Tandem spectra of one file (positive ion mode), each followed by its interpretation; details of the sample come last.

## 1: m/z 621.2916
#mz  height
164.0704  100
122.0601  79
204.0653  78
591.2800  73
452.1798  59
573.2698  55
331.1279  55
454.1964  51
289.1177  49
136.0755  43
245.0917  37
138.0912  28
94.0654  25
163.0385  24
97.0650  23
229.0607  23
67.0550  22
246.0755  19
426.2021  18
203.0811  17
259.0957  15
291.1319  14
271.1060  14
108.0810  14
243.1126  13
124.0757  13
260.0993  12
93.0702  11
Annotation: Likely formula C33H40N4O8 ([M+H]+, ion C33H41N4O8+). Likely class: Tetrapyrroles and derivatives. Collision energy 27.5.
Peak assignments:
  591.2800 C32H39N4O7+
  573.2698 C32H37N4O6+
  454.1964 C24H28N3O6+
  426.2021 C23H28N3O5+
  289.1177 C15H17N2O4+
  271.1060 C12H17NO6+•
  259.0957 C13H13N3O3+•
  246.0755 C13H12NO4+
  245.0917 C13H13N2O3+
  243.1126 C14H15N2O2+
  229.0607 C12H9N2O3+
  204.0653 C11H10NO3+
  203.0811 C11H11N2O2+
  164.0704 C9H10NO2+
  163.0385 C9H7O3+
  138.0912 C8H12NO+
  136.0755 C8H10NO+
  124.0757 C7H10NO+
  122.0601 C7H8NO+
  108.0810 C7H10N+
  97.0650 C6H9O+
  94.0654 C6H8N+
  93.0702 C7H9+
  67.0550 C5H7+

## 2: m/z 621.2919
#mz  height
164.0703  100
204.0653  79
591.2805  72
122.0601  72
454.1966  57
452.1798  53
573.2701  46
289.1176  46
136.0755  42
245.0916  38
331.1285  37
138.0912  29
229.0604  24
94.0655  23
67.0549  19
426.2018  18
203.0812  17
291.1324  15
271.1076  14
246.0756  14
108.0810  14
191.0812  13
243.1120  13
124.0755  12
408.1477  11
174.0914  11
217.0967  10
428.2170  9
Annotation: Likely formula C33H40N4O8 ([M+H]+, ion C33H41N4O8+). Collision energy 27.5.
Peak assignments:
  591.2805 C32H39N4O7+
  573.2701 C32H37N4O6+
  454.1966 C24H28N3O6+
  428.2170 C23H30N3O5+
  426.2018 C23H28N3O5+
  331.1285 C17H19N2O5+
  289.1176 C15H17N2O4+
  271.1076 C15H15N2O3+
  246.0756 C13H12NO4+
  245.0916 C13H13N2O3+
  243.1120 C14H15N2O2+
  229.0604 C12H9N2O3+
  217.0967 C12H13N2O2+
  204.0653 C11H10NO3+
  203.0812 C11H11N2O2+
  191.0812 C10H11N2O2+
  174.0914 C11H12NO+
  164.0703 C9H10NO2+
  138.0912 C8H12NO+
  136.0755 C8H10NO+
  124.0755 C7H10NO+
  122.0601 C7H8NO+
  108.0810 C7H10N+
  94.0655 C6H8N+
  67.0549 C5H7+

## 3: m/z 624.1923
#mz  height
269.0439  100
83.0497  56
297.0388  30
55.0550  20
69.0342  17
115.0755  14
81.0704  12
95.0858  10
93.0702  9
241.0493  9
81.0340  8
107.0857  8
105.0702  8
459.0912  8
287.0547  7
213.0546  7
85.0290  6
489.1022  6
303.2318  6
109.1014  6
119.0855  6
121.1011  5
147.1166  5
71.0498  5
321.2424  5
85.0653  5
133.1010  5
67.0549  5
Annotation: Likely formula C28H30O15 ([M+NH4]+, ion C28H34NO15+). Collision energy 27.5.
Peak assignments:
  489.1022 C23H21O12+
  459.0912 C22H19O11+
  297.0388 C16H9O6+
  287.0547 C15H11O6+
  269.0439 C15H9O5+
  241.0493 C14H9O4+
  213.0546 C13H9O3+
  147.1166 C11H15+
  133.1010 C10H13+
  121.1011 C9H13+
  119.0855 C9H11+
  115.0755 C6H11O2+
  109.1014 C8H13+
  107.0857 C8H11+
  105.0702 C8H9+
  95.0858 C7H11+
  93.0702 C7H9+
  85.0653 C5H9O+
  85.0290 C4H5O2+
  83.0497 C5H7O+
  81.0704 C6H9+
  81.0340 C5H5O+
  71.0498 C4H7O+
  69.0342 C4H5O+
  67.0549 C5H7+
  55.0550 C4H7+

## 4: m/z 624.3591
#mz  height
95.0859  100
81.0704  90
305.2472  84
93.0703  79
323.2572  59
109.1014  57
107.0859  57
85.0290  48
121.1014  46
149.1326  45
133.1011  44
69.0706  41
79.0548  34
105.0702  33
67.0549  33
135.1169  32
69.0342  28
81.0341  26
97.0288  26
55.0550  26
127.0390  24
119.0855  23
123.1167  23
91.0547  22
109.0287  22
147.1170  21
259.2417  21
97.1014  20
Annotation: Likely formula C29H50O13 ([M+NH4]+, ion C29H54NO13+). Collision energy 27.5.
Peak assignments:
  323.2572 C20H35O3+
  305.2472 C20H33O2+
  259.2417 C19H31+
  149.1326 C11H17+
  147.1170 C11H15+
  135.1169 C10H15+
  133.1011 C10H13+
  127.0390 C6H7O3+
  123.1167 C9H15+
  121.1014 C9H13+
  119.0855 C9H11+
  109.1014 C8H13+
  109.0287 C6H5O2+
  107.0859 C8H11+
  105.0702 C8H9+
  97.1014 C7H13+
  97.0288 C5H5O2+
  95.0859 C7H11+
  93.0703 C7H9+
  91.0547 C7H7+
  85.0290 C4H5O2+
  81.0704 C6H9+
  81.0341 C5H5O+
  79.0548 C6H7+
  69.0706 C5H9+
  69.0342 C4H5O+
  67.0549 C5H7+
  55.0550 C4H7+

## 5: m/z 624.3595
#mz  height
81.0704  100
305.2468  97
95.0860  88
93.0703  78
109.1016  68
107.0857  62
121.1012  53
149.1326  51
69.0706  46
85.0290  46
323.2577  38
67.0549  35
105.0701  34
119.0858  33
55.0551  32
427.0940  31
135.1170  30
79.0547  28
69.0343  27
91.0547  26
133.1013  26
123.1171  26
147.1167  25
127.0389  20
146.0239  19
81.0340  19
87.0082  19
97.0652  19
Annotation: Likely formula C29H50O13 ([M+NH4]+, ion C29H54NO13+). Collision energy 27.5.
Peak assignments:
  323.2577 C20H35O3+
  305.2468 C20H33O2+
  149.1326 C11H17+
  147.1167 C11H15+
  135.1170 C10H15+
  133.1013 C10H13+
  127.0389 C6H7O3+
  123.1171 C9H15+
  121.1012 C9H13+
  119.0858 C9H11+
  109.1016 C8H13+
  107.0857 C8H11+
  105.0701 C8H9+
  97.0652 C6H9O+
  95.0860 C7H11+
  93.0703 C7H9+
  91.0547 C7H7+
  87.0082 C3H3O3+
  85.0290 C4H5O2+
  81.0704 C6H9+
  81.0340 C5H5O+
  79.0547 C6H7+
  69.0706 C5H9+
  69.0343 C4H5O+
  67.0549 C5H7+
  55.0551 C4H7+

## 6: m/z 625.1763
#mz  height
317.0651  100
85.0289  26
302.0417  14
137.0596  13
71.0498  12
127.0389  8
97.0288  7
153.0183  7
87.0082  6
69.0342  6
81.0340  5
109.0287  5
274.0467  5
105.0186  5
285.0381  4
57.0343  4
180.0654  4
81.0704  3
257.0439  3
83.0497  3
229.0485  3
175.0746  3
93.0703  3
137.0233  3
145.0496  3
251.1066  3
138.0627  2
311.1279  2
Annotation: Composition C28H33O16+; not identified further. Likely class: Flavonoids. Collision energy 27.5.
Peak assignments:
  317.0651 C16H13O7+
  302.0417 C15H10O7+•
  153.0183 C7H5O4+
  137.0596 C8H9O2+
  127.0389 C6H7O3+
  109.0287 C6H5O2+
  105.0186 C3H5O4+
  97.0288 C5H5O2+
  87.0082 C3H3O3+
  85.0289 C4H5O2+
  81.0340 C5H5O+
  71.0498 C4H7O+
  69.0342 C4H5O+

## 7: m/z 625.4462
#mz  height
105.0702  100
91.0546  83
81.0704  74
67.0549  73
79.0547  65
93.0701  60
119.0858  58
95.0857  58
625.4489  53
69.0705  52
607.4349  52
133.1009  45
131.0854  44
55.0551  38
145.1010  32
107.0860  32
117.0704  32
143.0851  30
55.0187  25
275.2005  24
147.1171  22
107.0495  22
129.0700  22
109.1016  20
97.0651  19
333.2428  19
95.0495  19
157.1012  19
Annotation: Ion formula probably C39H61O6+. Collision energy 27.5.
Peak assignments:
  625.4489 C39H61O6+ precursor
  607.4349 C39H59O5+
  333.2428 C21H33O3+
  275.2005 C18H27O2+
  157.1012 C12H13+
  147.1171 C11H15+
  145.1010 C11H13+
  143.0851 C11H11+
  133.1009 C10H13+
  131.0854 C10H11+
  129.0700 C10H9+
  119.0858 C9H11+
  117.0704 C9H9+
  109.1016 C8H13+
  107.0860 C8H11+
  107.0495 C7H7O+
  105.0702 C8H9+
  97.0651 C6H9O+
  95.0857 C7H11+
  95.0495 C6H7O+
  93.0701 C7H9+
  91.0546 C7H7+
  81.0704 C6H9+
  79.0547 C6H7+
  69.0705 C5H9+
  67.0549 C5H7+
  55.0551 C4H7+
  55.0187 C3H3O+

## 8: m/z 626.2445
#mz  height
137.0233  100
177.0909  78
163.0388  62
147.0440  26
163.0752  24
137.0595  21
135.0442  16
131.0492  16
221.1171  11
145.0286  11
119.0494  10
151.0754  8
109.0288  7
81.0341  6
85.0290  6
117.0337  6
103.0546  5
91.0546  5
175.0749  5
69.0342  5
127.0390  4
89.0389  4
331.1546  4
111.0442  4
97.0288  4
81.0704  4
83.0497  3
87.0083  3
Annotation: Composition C29H40NO14+; not identified further. Collision energy 27.5.
Peak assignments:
  221.1171 C13H17O3+
  177.0909 C11H13O2+
  175.0749 C11H11O2+
  163.0752 C10H11O2+
  163.0388 C9H7O3+
  151.0754 C9H11O2+
  147.0440 C9H7O2+
  145.0286 C9H5O2+
  137.0595 C8H9O2+
  137.0233 C7H5O3+
  135.0442 C8H7O2+
  131.0492 C9H7O+
  127.0390 C6H7O3+
  119.0494 C8H7O+
  117.0337 C8H5O+
  109.0288 C6H5O2+
  103.0546 C8H7+
  91.0546 C7H7+
  89.0389 C7H5+
  85.0290 C4H5O2+
  81.0341 C5H5O+
  69.0342 C4H5O+

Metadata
Study organism: Alsophila spinulosa
Mass spectrometer: Q Exactive
Project: Reference metabolome of Alsophila spinulosa, several tissues, redundant spectra removed
